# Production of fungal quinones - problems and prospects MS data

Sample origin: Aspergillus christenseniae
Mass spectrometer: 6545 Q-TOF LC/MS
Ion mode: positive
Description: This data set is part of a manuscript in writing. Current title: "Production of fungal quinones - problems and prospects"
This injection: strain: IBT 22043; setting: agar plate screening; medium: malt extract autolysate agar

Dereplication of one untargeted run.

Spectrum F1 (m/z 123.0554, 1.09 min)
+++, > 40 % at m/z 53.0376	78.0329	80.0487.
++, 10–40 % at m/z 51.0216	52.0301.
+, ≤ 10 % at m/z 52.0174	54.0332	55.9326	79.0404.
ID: Level 2: Nicotinamide | C6H6N2O | [M+H]+ | N=C(O)c1cccnc1 Isomers are not excluded.
Fragment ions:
- 52.0174 = C3H2N+ (C3H5NO lost)
- 53.0376 = C4H5+ (C2H2N2O lost)
- 78.0329 = C5H4N+ (CH3NO lost)
- 80.0487 = C5H6N+ (HNCO lost)

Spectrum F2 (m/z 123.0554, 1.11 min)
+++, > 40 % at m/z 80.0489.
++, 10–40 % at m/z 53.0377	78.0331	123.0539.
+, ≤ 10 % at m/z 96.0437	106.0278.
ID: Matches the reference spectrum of Nicotinamide. Formula C6H6N2O, ion [M+H]+, structure c1ncccc1C(=N)O.
Fragment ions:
- 53.0377 = C4H5+ (C2H2N2O lost)
- 78.0331 = C5H4N+ (CH3NO lost)
- 80.0489 = C5H6N+ (HNCO lost)
- 96.0437 = C5H6NO+ (HCN lost)
- 106.0278 = C6H4NO+ (NH3 lost)
- 123.0539 = C6H7N2O+ precursor

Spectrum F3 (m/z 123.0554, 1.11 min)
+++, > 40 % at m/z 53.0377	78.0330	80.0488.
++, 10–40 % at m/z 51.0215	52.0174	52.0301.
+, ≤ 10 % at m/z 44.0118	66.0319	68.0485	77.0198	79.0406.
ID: Putatively Nicotinamide (C6H6N2O, [M+H]+): N=C(O)c1cccnc1 Regioisomers cannot be ruled out by MS2.
Fragment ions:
- 52.0174 = C3H2N+ (C3H5NO lost)
- 53.0377 = C4H5+ (C2H2N2O lost)
- 78.0330 = C5H4N+ (CH3NO lost)
- 80.0488 = C5H6N+ (HNCO lost)

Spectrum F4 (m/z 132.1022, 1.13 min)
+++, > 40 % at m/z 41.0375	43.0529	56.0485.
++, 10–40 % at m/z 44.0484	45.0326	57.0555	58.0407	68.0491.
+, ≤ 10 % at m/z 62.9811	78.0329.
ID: Ion C6H14NO2+, likely [M+H]+ of C6H13NO2; structure open. Class: Carboxylic acids and derivatives.
Possible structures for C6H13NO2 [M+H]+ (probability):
- 0.39 Leucine, CC(C)CC(N)C(=O)O
- 0.20 Isoleucine, CCC(C)C(N)C(=O)O
- 0.41 something else
Fragment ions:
- 41.0375 = C3H5+ (C3H9NO2 lost)
- 44.0484 = C2H6N+ (C4H8O2 lost)
- 45.0326 = C2H5O+ (C4H9NO lost)
- 56.0485 = C3H6N+ (C3H8O2 lost)
- 68.0491 = C4H6N+ (C2H8O2 lost)

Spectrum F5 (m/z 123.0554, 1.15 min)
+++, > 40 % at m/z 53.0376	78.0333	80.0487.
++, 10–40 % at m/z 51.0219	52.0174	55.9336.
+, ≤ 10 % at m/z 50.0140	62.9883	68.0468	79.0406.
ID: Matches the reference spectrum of Nicotinamide. Formula C6H6N2O, ion [M+H]+, structure OC(=N)c1cccnc1.
Fragment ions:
- 51.0219 = C4H3+ (C2H4N2O lost)
- 52.0174 = C3H2N+ (C3H5NO lost)
- 53.0376 = C4H5+ (C2H2N2O lost)
- 78.0333 = C5H4N+ (CH3NO lost)
- 80.0487 = C5H6N+ (HNCO lost)

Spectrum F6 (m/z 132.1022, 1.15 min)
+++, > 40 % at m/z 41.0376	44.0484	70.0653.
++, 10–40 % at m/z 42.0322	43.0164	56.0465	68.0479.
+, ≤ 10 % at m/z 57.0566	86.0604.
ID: Ion C6H14NO2+, likely [M+H]+ of C6H13NO2; structure open.
Possible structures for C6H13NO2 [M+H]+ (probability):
- 0.38 Leucine, CC(C)CC(N)C(=O)O
- 0.20 Isoleucine, CCC(C)C(N)C(=O)O
- 0.42 something else
Fragment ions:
- 41.0376 = C3H5+ (C3H9NO2 lost)
- 44.0484 = C2H6N+ (C4H8O2 lost)
- 70.0653 = C4H8N+ (C2H6O2 lost)

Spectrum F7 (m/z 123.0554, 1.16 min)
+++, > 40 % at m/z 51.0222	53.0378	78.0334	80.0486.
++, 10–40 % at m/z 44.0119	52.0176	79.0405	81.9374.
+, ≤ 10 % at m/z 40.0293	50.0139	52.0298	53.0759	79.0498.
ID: Tentative: Nicotinamide (C6H6N2O, [M+H]+), c1ncccc1C(=N)O, or a close isomer.
Fragment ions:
- 51.0222 = C4H3+ (C2H4N2O lost)
- 52.0176 = C3H2N+ (C3H5NO lost)
- 53.0378 = C4H5+ (C2H2N2O lost)
- 78.0334 = C5H4N+ (CH3NO lost)
- 80.0486 = C5H6N+ (HNCO lost)

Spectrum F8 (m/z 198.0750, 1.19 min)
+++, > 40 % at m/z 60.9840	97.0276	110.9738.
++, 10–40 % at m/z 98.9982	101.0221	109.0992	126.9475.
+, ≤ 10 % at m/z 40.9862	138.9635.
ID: No annotation.

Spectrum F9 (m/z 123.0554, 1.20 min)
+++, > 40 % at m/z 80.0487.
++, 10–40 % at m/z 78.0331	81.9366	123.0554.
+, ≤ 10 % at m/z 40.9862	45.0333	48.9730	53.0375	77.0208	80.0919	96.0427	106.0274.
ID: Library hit: Nicotinamide; C6H6N2O; [M+H]+; N=C(O)c1cccnc1.
Fragment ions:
- 53.0375 = C4H5+ (C2H2N2O lost)
- 78.0331 = C5H4N+ (CH3NO lost)
- 80.0487 = C5H6N+ (HNCO lost)
- 106.0274 = C6H4NO+ (NH3 lost)
- 123.0554 = C6H7N2O+ precursor

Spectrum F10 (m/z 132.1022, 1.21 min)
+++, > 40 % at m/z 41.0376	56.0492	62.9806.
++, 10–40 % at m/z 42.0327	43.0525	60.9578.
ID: Ion formula C6H14NO2+; adduct and structure open.
Possible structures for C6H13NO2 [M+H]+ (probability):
- 0.21 Leucine, CC(C)CC(N)C(=O)O
- 0.04 Norleucine, CCCCC(N)C(=O)O
- 0.75 something else
Fragment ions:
- 41.0376 = C3H5+ (C3H9NO2 lost)
- 42.0327 = C2H4N+ (C4H10O2 lost)
- 56.0492 = C3H6N+ (C3H8O2 lost)

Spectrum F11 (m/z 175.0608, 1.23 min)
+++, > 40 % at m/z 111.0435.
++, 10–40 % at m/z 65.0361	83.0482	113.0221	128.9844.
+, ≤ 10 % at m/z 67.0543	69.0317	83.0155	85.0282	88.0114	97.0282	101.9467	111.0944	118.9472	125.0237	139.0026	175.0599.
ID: Ion formula C7H11O5+; adduct and structure open.
Possible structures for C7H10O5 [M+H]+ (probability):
- 0.14 CC1OC(C(=O)O)=CC(O)C1O
- 0.07 shikimic acid, O=C(O)C1=CC(O)C(O)C(O)C1
- 0.79 something else
Fragment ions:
- 83.0482 = C5H7O+ (C2H4O4 lost)
- 85.0282 = C4H5O2+ (C3H6O3 lost)
- 111.0435 = C6H7O2+ (CH2O2 + H2O lost)
- 113.0221 = C5H5O3+ (C2H6O2 lost)
- 175.0599 = C7H11O5+ precursor

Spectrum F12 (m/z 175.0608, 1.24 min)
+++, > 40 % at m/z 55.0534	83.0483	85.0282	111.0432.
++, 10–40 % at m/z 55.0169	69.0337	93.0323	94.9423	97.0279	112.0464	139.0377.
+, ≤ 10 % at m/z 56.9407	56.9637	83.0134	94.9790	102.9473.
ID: Ion formula C7H11O5+; adduct and structure open.
Fragment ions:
- 55.0169 = C3H3O+
- 55.0534 = C4H7+
- 69.0337 = C4H5O+
- 83.0483 = C5H7O+ (C2H4O4 lost)
- 85.0282 = C4H5O2+ (C3H6O3 lost)
- 93.0323 = C6H5O+ (CH6O4 lost)
- 97.0279 = C5H5O2+ (C2H6O3 lost)
- 111.0432 = C6H7O2+ (CH2O2 + H2O lost)
- 139.0377 = C7H7O3+ (2 H2O lost)

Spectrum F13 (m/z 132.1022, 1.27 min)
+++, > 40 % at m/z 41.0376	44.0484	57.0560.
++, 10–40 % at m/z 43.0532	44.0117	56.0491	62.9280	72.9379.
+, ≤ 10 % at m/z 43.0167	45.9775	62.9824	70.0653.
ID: Ion C6H14NO2+, likely [M+H]+ of C6H13NO2; structure open.
Possible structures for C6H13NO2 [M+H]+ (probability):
- 0.40 Leucine, CC(C)CC(N)C(=O)O
- 0.20 Isoleucine, CCC(C)C(N)C(=O)O
- 0.40 something else
Fragment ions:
- 41.0376 = C3H5+ (C3H9NO2 lost)
- 43.0167 = C2H3O+ (C4H11NO lost)
- 43.0532 = C3H7+ (C3H7NO2 lost)
- 44.0484 = C2H6N+ (C4H8O2 lost)
- 56.0491 = C3H6N+ (C3H8O2 lost)

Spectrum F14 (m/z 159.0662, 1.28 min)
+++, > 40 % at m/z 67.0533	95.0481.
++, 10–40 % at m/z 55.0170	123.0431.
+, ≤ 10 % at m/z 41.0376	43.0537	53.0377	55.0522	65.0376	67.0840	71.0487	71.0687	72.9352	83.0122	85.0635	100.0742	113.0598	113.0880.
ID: Ion C7H11O4+, likely [M+H]+ of C7H10O4; structure open.
Fragment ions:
- 41.0376 = C3H5+
- 53.0377 = C4H5+
- 55.0170 = C3H3O+
- 65.0376 = C5H5+ (C2H6O4 lost)
- 67.0533 = C5H7+ (C2H4O4 lost)
- 71.0487 = C4H7O+ (C3H4O3 lost)
- 83.0122 = C4H3O2+ (C3H8O2 lost)
- 95.0481 = C6H7O+ (CH2O2 + H2O lost)
- 113.0598 = C6H9O2+ (CH2O2 lost)
- 123.0431 = C7H7O2+ (2 H2O lost)

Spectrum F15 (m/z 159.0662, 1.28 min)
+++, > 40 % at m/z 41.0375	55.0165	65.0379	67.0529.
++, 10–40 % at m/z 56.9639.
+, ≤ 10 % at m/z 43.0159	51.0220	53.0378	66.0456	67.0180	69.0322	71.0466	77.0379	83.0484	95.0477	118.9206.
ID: Ion C7H11O4+, likely [M+H]+ of C7H10O4; structure open.
Fragment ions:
- 41.0375 = C3H5+
- 53.0378 = C4H5+
- 55.0165 = C3H3O+
- 65.0379 = C5H5+ (C2H6O4 lost)
- 67.0180 = C4H3O+ (C3H8O3 lost)
- 67.0529 = C5H7+ (C2H4O4 lost)
- 77.0379 = C6H5+ (CH6O4 lost)
- 83.0484 = C5H7O+ (C2H4O3 lost)
- 95.0477 = C6H7O+ (CH2O2 + H2O lost)

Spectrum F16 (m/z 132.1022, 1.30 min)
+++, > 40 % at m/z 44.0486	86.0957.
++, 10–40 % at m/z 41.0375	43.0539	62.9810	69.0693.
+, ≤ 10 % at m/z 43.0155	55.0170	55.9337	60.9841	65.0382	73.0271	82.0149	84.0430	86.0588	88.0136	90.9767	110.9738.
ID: Ion C6H14NO2+, likely [M+H]+ of C6H13NO2; structure open.
Possible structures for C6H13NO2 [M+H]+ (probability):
- 0.30 Leucine, CC(C)CC(N)C(=O)O
- 0.10 Isoleucine, CCC(C)C(N)C(=O)O
- 0.60 something else
Fragment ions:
- 41.0375 = C3H5+ (C3H9NO2 lost)
- 43.0539 = C3H7+ (C3H7NO2 lost)
- 44.0486 = C2H6N+ (C4H8O2 lost)
- 69.0693 = C5H9+ (CH5NO2 lost)
- 73.0271 = C3H5O2+ (C3H9N lost)
- 84.0430 = C4H6NO+ (C2H8O lost)
- 86.0957 = C5H12N+ (CH2O2 lost)

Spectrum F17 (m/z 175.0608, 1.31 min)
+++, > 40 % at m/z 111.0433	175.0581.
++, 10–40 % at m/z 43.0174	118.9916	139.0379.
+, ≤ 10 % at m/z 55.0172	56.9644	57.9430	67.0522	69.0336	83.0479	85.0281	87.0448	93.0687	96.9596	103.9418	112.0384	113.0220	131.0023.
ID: Ion formula C7H11O5+; adduct and structure open.
Possible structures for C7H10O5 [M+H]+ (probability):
- 0.14 CC1OC(C(=O)O)=CC(O)C1O
- 0.07 shikimic acid, O=C(O)C1=CC(O)C(O)C(O)C1
- 0.79 something else
Fragment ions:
- 43.0174 = C2H3O+
- 55.0172 = C3H3O+
- 69.0336 = C4H5O+
- 83.0479 = C5H7O+ (C2H4O4 lost)
- 111.0433 = C6H7O2+ (CH2O2 + H2O lost)
- 113.0220 = C5H5O3+ (C2H6O2 lost)
- 139.0379 = C7H7O3+ (2 H2O lost)
- 175.0581 = C7H11O5+ precursor

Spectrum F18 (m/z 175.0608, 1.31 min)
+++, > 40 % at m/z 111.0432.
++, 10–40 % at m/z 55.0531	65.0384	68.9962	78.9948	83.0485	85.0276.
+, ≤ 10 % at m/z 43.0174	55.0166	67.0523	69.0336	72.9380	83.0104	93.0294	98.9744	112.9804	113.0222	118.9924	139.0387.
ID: Ion C7H11O5+, likely [M+H]+ of C7H10O5; structure open.
Fragment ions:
- 55.0166 = C3H3O+
- 55.0531 = C4H7+
- 65.0384 = C5H5+
- 68.9962 = C3HO2+
- 69.0336 = C4H5O+
- 83.0485 = C5H7O+ (C2H4O4 lost)
- 85.0276 = C4H5O2+ (C3H6O3 lost)
- 111.0432 = C6H7O2+ (CH2O2 + H2O lost)
- 113.0222 = C5H5O3+ (C2H6O2 lost)
- 139.0387 = C7H7O3+ (2 H2O lost)

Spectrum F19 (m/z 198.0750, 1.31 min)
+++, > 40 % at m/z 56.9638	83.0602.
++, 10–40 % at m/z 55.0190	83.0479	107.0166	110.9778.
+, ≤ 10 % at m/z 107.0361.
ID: No annotation.

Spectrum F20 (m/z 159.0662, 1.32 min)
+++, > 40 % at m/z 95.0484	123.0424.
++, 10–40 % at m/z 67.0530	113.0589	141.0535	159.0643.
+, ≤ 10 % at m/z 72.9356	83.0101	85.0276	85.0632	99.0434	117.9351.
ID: Ion formula C7H11O4+; adduct and structure open.
Fragment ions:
- 67.0530 = C5H7+ (C2H4O4 lost)
- 85.0276 = C4H5O2+ (C3H6O2 lost)
- 95.0484 = C6H7O+ (CH2O2 + H2O lost)
- 99.0434 = C5H7O2+ (C2H4O2 lost)
- 113.0589 = C6H9O2+ (CH2O2 lost)
- 123.0424 = C7H7O2+ (2 H2O lost)
- 141.0535 = C7H9O3+ (H2O lost)
- 159.0643 = C7H11O4+ precursor
